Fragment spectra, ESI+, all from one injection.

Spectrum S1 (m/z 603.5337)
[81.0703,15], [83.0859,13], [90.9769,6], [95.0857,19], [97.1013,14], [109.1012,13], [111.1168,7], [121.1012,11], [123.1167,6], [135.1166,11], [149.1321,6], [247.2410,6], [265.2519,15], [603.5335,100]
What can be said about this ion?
Fragments: 265.2519 C18H33O+, 97.1013 C7H13+, 95.0857 C7H11+, 81.0703 C6H9+. Ion C39H71O4+, likely [M+H-H2O]+ of C39H72O5; structure open. Likely class: Glycerolipids. Observed at 21.1 min. CE 25.

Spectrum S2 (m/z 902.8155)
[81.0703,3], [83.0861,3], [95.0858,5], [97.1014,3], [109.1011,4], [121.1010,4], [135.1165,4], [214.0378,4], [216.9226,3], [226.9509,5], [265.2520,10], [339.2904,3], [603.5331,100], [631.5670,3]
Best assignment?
triacylglycerol; TG 54:3; C57H104O6; [M+NH4]+. Observed at 21.1 min. CE 25.

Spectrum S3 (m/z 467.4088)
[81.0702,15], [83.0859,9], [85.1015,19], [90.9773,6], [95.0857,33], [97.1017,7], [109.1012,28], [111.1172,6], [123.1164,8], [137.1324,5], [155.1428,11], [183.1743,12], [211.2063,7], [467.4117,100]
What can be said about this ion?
Fragment formulas: 183.1743 C12H23O+, 155.1428 C10H19O+, 109.1012 C8H13+, 95.0857 C7H11+, 85.1015 C6H13+, 81.0702 C6H9+. Best ion formula, uncertain: C29H55O4+. Observed at 21.1 min. CE 25.

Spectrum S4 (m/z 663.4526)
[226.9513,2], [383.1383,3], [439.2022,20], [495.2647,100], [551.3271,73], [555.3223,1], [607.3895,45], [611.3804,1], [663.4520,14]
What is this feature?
Main product ions: 551.3271 C34H48O4P+, 495.2647 C30H40O4P+. [M+H]+, C42H63O4P, CC(C)(C)c1ccc(OP(=O)(Oc2ccc(C(C)(C)C)cc2C(C)(C)C)Oc2ccc(C(C)(C)C)cc2C(C)(C)C)c(C(C)(C)C)c1, Tris(2,4-di-tert-butylphenyl)phosphate [level 2]. Observed at 21.1 min. CE 25.

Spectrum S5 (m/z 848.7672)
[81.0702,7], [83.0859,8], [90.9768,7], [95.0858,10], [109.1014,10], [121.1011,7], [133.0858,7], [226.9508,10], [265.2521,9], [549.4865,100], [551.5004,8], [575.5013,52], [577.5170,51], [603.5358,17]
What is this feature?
Peaks explained: 603.5358 C39H71O4+, 549.4865 C35H65O4+, 109.1014 C8H13+, 95.0858 C7H11+. triacylglycerol; TG 50:2; C53H98O6; [M+NH4]+. Observed at 21.1 min. CE 25.

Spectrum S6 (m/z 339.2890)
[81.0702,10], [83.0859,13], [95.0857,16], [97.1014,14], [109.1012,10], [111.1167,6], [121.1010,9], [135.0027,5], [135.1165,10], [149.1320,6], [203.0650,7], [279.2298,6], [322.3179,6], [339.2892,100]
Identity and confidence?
Main product ions: 97.1014 C7H13+, 95.0857 C7H11+, 83.0859 C6H11+. Composition C21H39O3+; not identified further. May be an in-source fragment. Observed at 21.1 min. CE 25.

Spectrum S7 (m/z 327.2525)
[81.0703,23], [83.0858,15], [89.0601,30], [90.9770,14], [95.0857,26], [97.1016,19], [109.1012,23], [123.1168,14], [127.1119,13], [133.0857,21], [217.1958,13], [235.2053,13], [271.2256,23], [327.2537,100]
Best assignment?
Peaks explained: 123.1168 C9H15+, 109.1012 C8H13+, 97.1016 C7H13+, 95.0857 C7H11+, 83.0858 C6H11+, 81.0703 C6H9+. Composition C19H35O4+; not identified further. Observed at 21.1 min. CE 25.

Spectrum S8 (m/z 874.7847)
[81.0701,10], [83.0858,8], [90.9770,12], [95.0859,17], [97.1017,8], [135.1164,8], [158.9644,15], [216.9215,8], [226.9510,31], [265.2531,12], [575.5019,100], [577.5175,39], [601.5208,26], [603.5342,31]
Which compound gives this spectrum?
Fragment formulas: 603.5342 C39H71O4+, 601.5208 C39H69O4+, 95.0859 C7H11+. triacylglycerol; TG 52:3; C55H100O6; [M+NH4]+. Only the total of carbons and double bonds is known. Observed at 21.2 min. CE 25.

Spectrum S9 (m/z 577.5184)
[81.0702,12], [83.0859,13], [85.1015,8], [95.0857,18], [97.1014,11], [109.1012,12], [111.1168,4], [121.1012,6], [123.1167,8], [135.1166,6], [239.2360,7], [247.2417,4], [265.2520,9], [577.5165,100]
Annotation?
Fragment formulas: 109.1012 C8H13+, 95.0857 C7H11+, 83.0859 C6H11+, 81.0702 C6H9+. Composition C37H69O4+; not identified further. Likely class: Glycerolipids. Observed at 21.2 min. CE 25.

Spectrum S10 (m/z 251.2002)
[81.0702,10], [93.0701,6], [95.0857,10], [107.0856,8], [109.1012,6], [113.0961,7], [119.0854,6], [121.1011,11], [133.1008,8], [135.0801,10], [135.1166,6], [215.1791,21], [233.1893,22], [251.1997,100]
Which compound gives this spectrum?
Assigned ions: 233.1893 C16H25O+, 215.1791 C16H23+, 121.1011 C9H13+. Composition C16H27O2+; not identified further. Observed at 21.2 min. CE 25.

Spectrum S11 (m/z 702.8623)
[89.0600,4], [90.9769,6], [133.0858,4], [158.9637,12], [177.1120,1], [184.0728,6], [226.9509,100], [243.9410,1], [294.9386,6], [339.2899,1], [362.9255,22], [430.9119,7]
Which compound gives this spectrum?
Unknown. Observed at 21.2 min. CE 25.

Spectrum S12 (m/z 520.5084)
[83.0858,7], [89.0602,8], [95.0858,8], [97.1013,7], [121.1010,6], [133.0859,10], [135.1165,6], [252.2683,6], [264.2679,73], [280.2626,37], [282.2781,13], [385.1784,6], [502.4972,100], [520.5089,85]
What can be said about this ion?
Fragment formulas: 502.4972 C34H64NO+, 264.2679 C18H34N+, 97.1013 C7H13+, 95.0858 C7H11+. Level 3: Cer 18:1;O2/16:0 | C34H67NO3 | [M+H-H2O]+. Observed at 21.2 min. CE 25.

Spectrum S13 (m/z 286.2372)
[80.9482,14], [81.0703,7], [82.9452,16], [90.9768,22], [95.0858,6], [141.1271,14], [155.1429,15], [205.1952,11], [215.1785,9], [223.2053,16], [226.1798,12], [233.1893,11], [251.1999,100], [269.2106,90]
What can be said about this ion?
Assigned ions: 269.2106 C16H29O3+, 251.1999 C16H27O2+, 223.2053 C15H27O+. Ion C16H32NO3+, likely [M+NH4]+ of C16H28O3; structure open. Observed at 21.2 min. CE 25.

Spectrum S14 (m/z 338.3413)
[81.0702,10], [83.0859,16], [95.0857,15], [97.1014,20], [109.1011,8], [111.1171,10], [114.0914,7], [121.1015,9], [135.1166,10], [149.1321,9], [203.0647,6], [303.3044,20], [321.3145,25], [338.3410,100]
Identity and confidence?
Assigned ions: 321.3145 C22H41O+, 303.3044 C22H39+, 111.1171 C8H15+, 97.1014 C7H13+, 95.0857 C7H11+, 83.0859 C6H11+. Ion C22H44NO+, likely [M+H]+ of C22H43NO; structure open. Observed at 21.2 min. CE 25.

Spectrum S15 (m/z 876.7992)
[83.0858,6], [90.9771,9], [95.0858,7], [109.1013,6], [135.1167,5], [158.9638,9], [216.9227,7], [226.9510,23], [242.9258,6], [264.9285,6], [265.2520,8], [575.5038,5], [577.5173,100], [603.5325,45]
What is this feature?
Peaks explained: 265.2520 C18H33O+, 109.1013 C8H13+, 95.0858 C7H11+. [M+NH4]+ of TG 52:2, C55H102O6 (rule-based lipid annotation). Observed at 21.2 min. CE 25.

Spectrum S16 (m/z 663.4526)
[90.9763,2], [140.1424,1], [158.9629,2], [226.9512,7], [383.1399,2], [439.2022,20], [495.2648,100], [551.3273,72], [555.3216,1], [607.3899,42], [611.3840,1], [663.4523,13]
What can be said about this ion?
Assigned ions: 607.3899 C38H56O4P+, 551.3273 C34H48O4P+, 495.2648 C30H40O4P+, 439.2022 C26H32O4P+. Tris(2,4-di-tert-butylphenyl)phosphate, C42H63O4P, [M+H]+, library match (level 2). SMILES CC(C)(C)c1ccc(OP(=O)(Oc2ccc(C(C)(C)C)cc2C(C)(C)C)Oc2ccc(C(C)(C)C)cc2C(C)(C)C)c(C(C)(C)C)c1. Observed at 21.2 min. CE 25.

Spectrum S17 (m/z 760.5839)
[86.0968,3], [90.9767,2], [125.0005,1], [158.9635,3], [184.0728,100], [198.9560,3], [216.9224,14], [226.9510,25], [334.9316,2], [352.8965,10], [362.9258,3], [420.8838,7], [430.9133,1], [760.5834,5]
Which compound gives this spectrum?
phosphatidylcholine; PC 34:1; C42H82NO8P; [M+H]+. Observed at 21.2 min. CE 25.

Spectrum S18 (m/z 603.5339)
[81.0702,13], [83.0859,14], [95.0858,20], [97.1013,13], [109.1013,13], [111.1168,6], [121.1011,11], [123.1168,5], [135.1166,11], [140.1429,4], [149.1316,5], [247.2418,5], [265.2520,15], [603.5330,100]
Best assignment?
Fragments: 265.2520 C18H33O+, 109.1013 C8H13+, 97.1013 C7H13+, 95.0858 C7H11+, 83.0859 C6H11+, 81.0702 C6H9+. Ion C39H71O4+, likely [M+H-H2O]+ of C39H72O5; structure open. Observed at 21.2 min. CE 25.

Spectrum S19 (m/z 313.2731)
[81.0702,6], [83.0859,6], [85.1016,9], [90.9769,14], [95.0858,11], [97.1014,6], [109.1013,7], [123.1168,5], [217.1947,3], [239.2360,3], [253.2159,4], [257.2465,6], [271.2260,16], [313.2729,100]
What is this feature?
Assigned ions: 271.2260 C16H31O3+, 109.1013 C8H13+, 97.1014 C7H13+, 95.0858 C7H11+, 85.1016 C6H13+, 81.0702 C6H9+. Composition C19H37O3+; not identified further. May be an in-source fragment. Observed at 21.2 min. CE 25.

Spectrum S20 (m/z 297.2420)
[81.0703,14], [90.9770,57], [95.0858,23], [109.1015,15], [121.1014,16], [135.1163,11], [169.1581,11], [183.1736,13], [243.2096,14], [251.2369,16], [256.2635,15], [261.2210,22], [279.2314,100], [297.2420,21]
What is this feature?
Assigned ions: 279.2314 C18H31O2+, 95.0858 C7H11+. Composition C18H33O3+; not identified further. Observed at 21.3 min. CE 25.

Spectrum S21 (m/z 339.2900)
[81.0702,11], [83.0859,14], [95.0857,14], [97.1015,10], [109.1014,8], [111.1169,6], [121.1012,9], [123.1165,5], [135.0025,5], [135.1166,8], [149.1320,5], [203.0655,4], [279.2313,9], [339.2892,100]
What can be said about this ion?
Peaks explained: 97.1015 C7H13+, 95.0857 C7H11+, 83.0859 C6H11+, 81.0702 C6H9+. Composition C21H39O3+; not identified further. Likely class: Glycerolipids. Observed at 21.3 min. CE 25.

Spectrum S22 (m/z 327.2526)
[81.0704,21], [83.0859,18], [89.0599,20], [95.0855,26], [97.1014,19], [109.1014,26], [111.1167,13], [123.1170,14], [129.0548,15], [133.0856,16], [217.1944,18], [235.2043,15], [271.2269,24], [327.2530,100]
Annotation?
Peaks explained: 271.2269 C16H31O3+, 217.1944 C16H25+, 109.1014 C8H13+, 97.1014 C7H13+, 95.0855 C7H11+, 81.0704 C6H9+. Composition C19H35O4+; not identified further. Observed at 21.3 min. CE 25.

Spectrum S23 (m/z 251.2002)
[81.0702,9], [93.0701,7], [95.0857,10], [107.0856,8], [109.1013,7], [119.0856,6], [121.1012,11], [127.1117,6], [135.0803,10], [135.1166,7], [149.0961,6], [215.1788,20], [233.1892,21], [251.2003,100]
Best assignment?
Main product ions: 233.1892 C16H25O+, 215.1788 C16H23+. Composition C16H27O2+; not identified further. Observed at 21.3 min. CE 25.

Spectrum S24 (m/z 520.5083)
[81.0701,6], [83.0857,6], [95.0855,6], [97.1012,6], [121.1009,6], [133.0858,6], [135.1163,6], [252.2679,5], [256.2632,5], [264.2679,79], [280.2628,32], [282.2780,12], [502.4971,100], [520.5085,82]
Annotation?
Fragment formulas: 502.4971 C34H64NO+, 280.2628 C18H34NO+, 264.2679 C18H34N+. Cer 18:1;O2/16:0, C34H67NO3, [M+H-H2O]+; ceramide by its class-specific fragments. Observed at 21.3 min. CE 25.

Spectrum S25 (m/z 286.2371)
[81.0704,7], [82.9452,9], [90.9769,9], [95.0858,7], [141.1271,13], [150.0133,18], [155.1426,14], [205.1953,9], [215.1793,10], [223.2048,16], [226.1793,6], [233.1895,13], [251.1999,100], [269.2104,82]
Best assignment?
Main product ions: 269.2104 C16H29O3+, 251.1999 C16H27O2+, 223.2048 C15H27O+, 155.1426 C10H19O+. Ion C16H32NO3+, likely [M+NH4]+ of C16H28O3; structure open. Observed at 21.3 min. CE 25.

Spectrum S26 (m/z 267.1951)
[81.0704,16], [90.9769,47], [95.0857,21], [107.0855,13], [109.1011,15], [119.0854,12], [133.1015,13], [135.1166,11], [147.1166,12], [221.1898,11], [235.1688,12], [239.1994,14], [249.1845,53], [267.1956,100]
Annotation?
Peaks explained: 249.1845 C16H25O2+, 109.1011 C8H13+, 95.0857 C7H11+, 81.0704 C6H9+. Composition C16H27O3+; not identified further. Observed at 21.3 min. CE 25.

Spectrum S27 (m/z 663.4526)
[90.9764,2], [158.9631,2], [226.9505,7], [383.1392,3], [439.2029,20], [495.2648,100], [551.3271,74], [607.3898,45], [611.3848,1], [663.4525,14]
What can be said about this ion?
The precursor loses C4H8 (butene) to 607.3898. C42H63O4P, seen as [M+H]+. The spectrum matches Tris(2,4-di-tert-butylphenyl)phosphate, CC(C)(C)c1ccc(OP(=O)(Oc2ccc(C(C)(C)C)cc2C(C)(C)C)Oc2ccc(C(C)(C)C)cc2C(C)(C)C)c(C(C)(C)C)c1 (MSI level 2). Observed at 21.3 min. CE 25.

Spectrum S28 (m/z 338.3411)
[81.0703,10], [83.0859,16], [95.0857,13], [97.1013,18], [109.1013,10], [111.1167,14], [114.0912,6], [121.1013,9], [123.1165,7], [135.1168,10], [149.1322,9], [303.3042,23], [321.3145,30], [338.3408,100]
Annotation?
Main product ions: 321.3145 C22H41O+, 303.3042 C22H39+, 111.1167 C8H15+, 97.1013 C7H13+, 95.0857 C7H11+, 83.0859 C6H11+. Ion C22H44NO+, likely [M+H]+ of C22H43NO; structure open. Likely class: Fatty Acyls. Observed at 21.3 min. CE 25.

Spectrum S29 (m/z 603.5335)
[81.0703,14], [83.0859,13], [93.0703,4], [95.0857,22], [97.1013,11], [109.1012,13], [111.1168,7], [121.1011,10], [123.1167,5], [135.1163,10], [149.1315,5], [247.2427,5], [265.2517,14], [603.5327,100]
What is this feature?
Main product ions: 121.1011 C9H13+, 109.1012 C8H13+, 97.1013 C7H13+, 95.0857 C7H11+, 83.0859 C6H11+, 81.0703 C6H9+. Ion C39H71O4+, likely [M+H-H2O]+ of C39H72O5; structure open. Likely class: Glycerolipids. Observed at 21.4 min. CE 25.

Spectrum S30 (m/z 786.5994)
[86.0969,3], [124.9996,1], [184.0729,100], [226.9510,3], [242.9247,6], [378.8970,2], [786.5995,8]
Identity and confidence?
Fragments are those of a phosphatidylcholine. Mass fits PC 36:2, C44H84NO8P, as [M+H]+. Observed at 21.4 min. CE 25.

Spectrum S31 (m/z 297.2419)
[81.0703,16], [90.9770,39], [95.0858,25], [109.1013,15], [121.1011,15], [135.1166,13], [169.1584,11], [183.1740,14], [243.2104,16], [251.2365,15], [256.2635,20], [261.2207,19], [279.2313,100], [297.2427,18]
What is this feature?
Main product ions: 279.2313 C18H31O2+, 261.2207 C18H29O+, 95.0858 C7H11+, 81.0703 C6H9+. Composition C18H33O3+; not identified further. Observed at 21.4 min. CE 25.

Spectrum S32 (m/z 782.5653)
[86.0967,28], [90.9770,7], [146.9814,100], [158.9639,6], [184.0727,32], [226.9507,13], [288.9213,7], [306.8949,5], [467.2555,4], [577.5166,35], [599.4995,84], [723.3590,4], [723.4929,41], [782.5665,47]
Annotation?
Main product ions: 723.4929 C39H73NaO8P+, 599.4995 C37H68NaO4+, 146.9814 C2H5NaO4P+. Lipid PC 34:1 (C42H82NO8P, [M+Na]+); chains and positions are not fixed. Observed at 21.4 min. CE 25.

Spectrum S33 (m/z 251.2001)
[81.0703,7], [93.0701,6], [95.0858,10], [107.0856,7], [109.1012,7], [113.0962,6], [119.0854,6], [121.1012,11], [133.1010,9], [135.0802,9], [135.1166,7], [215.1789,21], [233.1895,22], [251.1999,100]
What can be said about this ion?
Peaks explained: 233.1895 C16H25O+, 215.1789 C16H23+. Composition C16H27O2+; not identified further. Observed at 21.4 min. CE 25.

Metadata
Species: Homo sapiens
Acquired on: ABI Sciex 6600 TripleTOF
Study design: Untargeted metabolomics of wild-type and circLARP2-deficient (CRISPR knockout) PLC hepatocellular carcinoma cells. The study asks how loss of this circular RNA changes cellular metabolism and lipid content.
Material: Cultured cells
Strain: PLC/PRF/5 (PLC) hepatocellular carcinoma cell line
Genotype: wild type
Sample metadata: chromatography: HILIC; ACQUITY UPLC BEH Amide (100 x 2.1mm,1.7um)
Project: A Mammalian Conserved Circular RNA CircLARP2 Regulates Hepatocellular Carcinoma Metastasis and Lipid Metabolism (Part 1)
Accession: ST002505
